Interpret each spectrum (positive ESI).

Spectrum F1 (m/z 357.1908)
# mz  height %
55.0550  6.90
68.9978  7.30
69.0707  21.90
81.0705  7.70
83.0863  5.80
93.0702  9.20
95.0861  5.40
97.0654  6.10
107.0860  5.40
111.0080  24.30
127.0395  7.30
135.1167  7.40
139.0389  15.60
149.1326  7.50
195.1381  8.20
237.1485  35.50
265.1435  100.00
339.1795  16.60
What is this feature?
Likely formula C18H28O7 ([M+H]+, ion C18H29O7+). CE 27.5.
Assigned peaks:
  265.1435: C15H21O4+ (C3H8O3 lost)
  237.1485: C14H21O3+
  195.1381: C12H19O2+
  149.1326: C11H17+
  139.0389: C7H7O3+
  135.1167: C10H15+
  127.0395: C6H7O3+
  111.0080: C5H3O3+
  107.0860: C8H11+
  97.0654: C6H9O+
  95.0861: C7H11+
  93.0702: C7H9+
  83.0863: C6H11+
  81.0705: C6H9+
  69.0707: C5H9+
  68.9978: C3HO2+
  55.0550: C4H7+

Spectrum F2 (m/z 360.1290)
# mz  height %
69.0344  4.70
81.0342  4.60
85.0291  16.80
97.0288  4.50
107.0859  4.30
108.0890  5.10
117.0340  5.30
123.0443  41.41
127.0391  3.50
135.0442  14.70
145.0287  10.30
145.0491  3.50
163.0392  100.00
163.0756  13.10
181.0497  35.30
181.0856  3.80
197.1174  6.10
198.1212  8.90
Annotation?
Composition C15H22NO9+; not identified further. Class: Organooxygen compounds. CE 27.5.
Assigned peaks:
  197.1174: C11H17O3+
  181.0497: C9H9O4+
  163.0756: C10H11O2+
  163.0392: C9H7O3+
  145.0287: C9H5O2+
  135.0442: C8H7O2+
  123.0443: C7H7O2+
  117.0340: C8H5O+
  107.0859: C8H11+
  97.0288: C5H5O2+
  85.0291: C4H5O2+
  81.0342: C5H5O+
  69.0344: C4H5O+

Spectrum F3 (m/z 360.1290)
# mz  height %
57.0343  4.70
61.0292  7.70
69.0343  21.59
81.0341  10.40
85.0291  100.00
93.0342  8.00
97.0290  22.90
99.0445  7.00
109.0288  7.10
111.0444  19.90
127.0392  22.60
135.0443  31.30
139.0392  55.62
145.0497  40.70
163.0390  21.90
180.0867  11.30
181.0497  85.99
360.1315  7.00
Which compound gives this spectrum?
Composition C15H22NO9+; not identified further. CE 27.5.
Assigned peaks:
  360.1315: C15H22NO9+ (precursor)
  181.0497: C9H9O4+
  180.0867: C6H14NO5+
  163.0390: C9H7O3+
  145.0497: C6H9O4+
  139.0392: C7H7O3+
  135.0443: C8H7O2+
  127.0392: C6H7O3+
  111.0444: C6H7O2+
  109.0288: C6H5O2+
  99.0445: C5H7O2+
  97.0290: C5H5O2+
  93.0342: C6H5O+
  85.0291: C4H5O2+
  81.0341: C5H5O+
  69.0343: C4H5O+
  61.0292: C2H5O2+
  57.0343: C3H5O+

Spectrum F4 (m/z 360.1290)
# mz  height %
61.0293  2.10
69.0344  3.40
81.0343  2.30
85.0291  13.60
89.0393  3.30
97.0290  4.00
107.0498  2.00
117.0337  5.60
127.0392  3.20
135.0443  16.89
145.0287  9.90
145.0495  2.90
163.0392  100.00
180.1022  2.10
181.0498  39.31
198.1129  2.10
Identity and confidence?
Composition C15H22NO9+; not identified further. Class: Organooxygen compounds. CE 27.5.
Assigned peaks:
  181.0498: C9H9O4+
  163.0392: C9H7O3+
  145.0287: C9H5O2+
  135.0443: C8H7O2+
  117.0337: C8H5O+
  97.0290: C5H5O2+
  85.0291: C4H5O2+

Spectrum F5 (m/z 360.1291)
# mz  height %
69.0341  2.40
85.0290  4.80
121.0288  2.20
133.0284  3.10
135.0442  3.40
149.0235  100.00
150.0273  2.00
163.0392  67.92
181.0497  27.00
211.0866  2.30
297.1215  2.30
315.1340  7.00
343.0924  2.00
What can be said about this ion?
Composition C15H22NO9+; not identified further. Class: Organooxygen compounds. CE 27.5.
Assigned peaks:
  181.0497: C9H9O4+
  163.0392: C9H7O3+
  149.0235: C8H5O3+
  85.0290: C4H5O2+

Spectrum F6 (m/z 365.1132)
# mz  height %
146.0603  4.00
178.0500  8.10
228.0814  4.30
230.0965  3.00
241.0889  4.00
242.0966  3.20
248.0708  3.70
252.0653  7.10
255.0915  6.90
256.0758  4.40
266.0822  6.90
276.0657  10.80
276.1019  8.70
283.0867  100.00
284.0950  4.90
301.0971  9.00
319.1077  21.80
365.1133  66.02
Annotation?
Likely formula C20H16N2O5 ([M+H]+, ion C20H17N2O5+). CE 27.5.
Assigned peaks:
  365.1133: C20H17N2O5+ (precursor)
  301.0971: C19H13N2O2+ (CH2O2 + H2O lost)
  283.0867: C19H11N2O+ (CH6O4 lost)
  276.1019: C18H14NO2+ (C2H3NO3 lost)
  276.0657: C17H10NO3+ (C3H7NO2 lost)
  266.0822: C16H12NO3+ (C4H5NO2 lost)
  256.0758: C18H10NO+
  255.0915: C18H11N2+
  252.0653: C15H10NO3+
  228.0814: C17H10N+
  178.0500: C9H8NO3+
  146.0603: C9H8NO+

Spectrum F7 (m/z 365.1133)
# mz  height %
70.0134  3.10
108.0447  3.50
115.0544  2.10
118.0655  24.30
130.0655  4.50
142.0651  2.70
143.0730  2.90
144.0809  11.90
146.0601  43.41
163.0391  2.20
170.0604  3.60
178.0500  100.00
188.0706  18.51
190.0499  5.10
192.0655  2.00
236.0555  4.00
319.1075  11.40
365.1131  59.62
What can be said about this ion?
Likely formula C20H16N2O5 ([M+H]+, ion C20H17N2O5+). CE 27.5.
Assigned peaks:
  365.1131: C20H17N2O5+ (precursor)
  236.0555: C11H10NO5+
  190.0499: C10H8NO3+
  188.0706: C11H10NO2+
  178.0500: C9H8NO3+
  146.0601: C9H8NO+
  144.0809: C10H10N+
  130.0655: C9H8N+
  118.0655: C8H8N+

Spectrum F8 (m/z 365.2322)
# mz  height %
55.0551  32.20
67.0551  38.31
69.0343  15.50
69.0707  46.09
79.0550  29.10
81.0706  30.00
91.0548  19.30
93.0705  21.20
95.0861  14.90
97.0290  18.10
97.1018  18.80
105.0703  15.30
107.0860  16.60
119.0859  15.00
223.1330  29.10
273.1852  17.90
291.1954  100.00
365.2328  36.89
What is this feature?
Composition C21H33O5+; not identified further. CE 27.5.
Assigned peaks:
  365.2328: C21H33O5+ (precursor)
  291.1954: C18H27O3+ (C3H6O2 lost)
  273.1852: C18H25O2+ (C3H8O3 lost)
  223.1330: C13H19O3+
  119.0859: C9H11+
  107.0860: C8H11+
  105.0703: C8H9+
  97.1018: C7H13+
  97.0290: C5H5O2+
  95.0861: C7H11+
  93.0705: C7H9+
  91.0548: C7H7+
  81.0706: C6H9+
  79.0550: C6H7+
  69.0707: C5H9+
  69.0343: C4H5O+
  67.0551: C5H7+
  55.0551: C4H7+

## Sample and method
Organism listed for the study: Nephrolepis auriculata
Instrument: Q Exactive
Dataset: Reference metabolome of Nephrolepis auriculata, several tissues, redundant spectra removed
